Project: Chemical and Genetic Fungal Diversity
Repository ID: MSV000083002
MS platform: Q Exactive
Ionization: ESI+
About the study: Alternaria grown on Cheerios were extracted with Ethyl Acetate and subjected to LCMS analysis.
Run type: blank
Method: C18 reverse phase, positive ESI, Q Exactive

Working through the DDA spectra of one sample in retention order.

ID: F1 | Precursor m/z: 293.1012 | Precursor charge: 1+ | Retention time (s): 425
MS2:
    197.0591|4 (C13H9O2+ loss of C2H8O4)
    201.0902|11 (C13H13O2+ loss of C2H4O4)
    211.0749|6 (C14H11O2+ loss of CH6O4)
    213.0904|5 (C14H13O2+ loss of CH4O4)
    229.0853|29 (C14H13O3+ loss of CH2O2 + H2O)
    231.1010|5 (C14H15O3+ loss of CH2O3)
    239.0693|9 (C15H11O3+ loss of 3 H2O)
    257.0800|100 (C15H13O4+ loss of 2 H2O)
    258.0834|8
    275.0906|26 (C15H15O5+ loss of H2O)
Call: Altenuene, C15H16O6, [M+H]+, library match (level 2). SMILES COc1cc(O)c2c(c1)C1=CC(O)C(O)CC1(C)OC2=O No standard was run, so an isomer is possible. (Organoheterocyclic compounds > Benzopyrans)

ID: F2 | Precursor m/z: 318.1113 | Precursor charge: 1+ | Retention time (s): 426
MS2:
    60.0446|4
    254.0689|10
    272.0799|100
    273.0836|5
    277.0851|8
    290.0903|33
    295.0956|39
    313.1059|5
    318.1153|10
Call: Unknown.

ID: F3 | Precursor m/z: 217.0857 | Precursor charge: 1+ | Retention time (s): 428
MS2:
    62.0602|5
    67.0544|2 (C5H7+)
    80.9477|4
    109.1012|3
    119.0853|4 (C9H11+ loss of C4H2O3)
    129.0699|2 (C10H9+ loss of C3H4O3)
    146.9609|2
    153.9365|5
    158.0720|2 (C11H10O+•)
    161.0590|4 (C10H9O2+ loss of C3H4O)
    161.0958|9 (C11H13O+ loss of C2O2)
    161.1318|2
    174.0664|6 (C11H10O2+•)
    174.1016|2
    175.0746|17 (C11H11O2+ loss of C2H2O)
    176.9534|2
    176.9714|10
    185.0590|11 (C12H9O2+ loss of CH4O)
    189.0901|16 (C12H13O2+ loss of CO)
    194.9819|6
    199.0739|2 (C13H11O2+ loss of H2O)
    217.0854|100 (precursor)
Call: Composition C13H13O3+; not identified further. This ion alone may not settle the call.
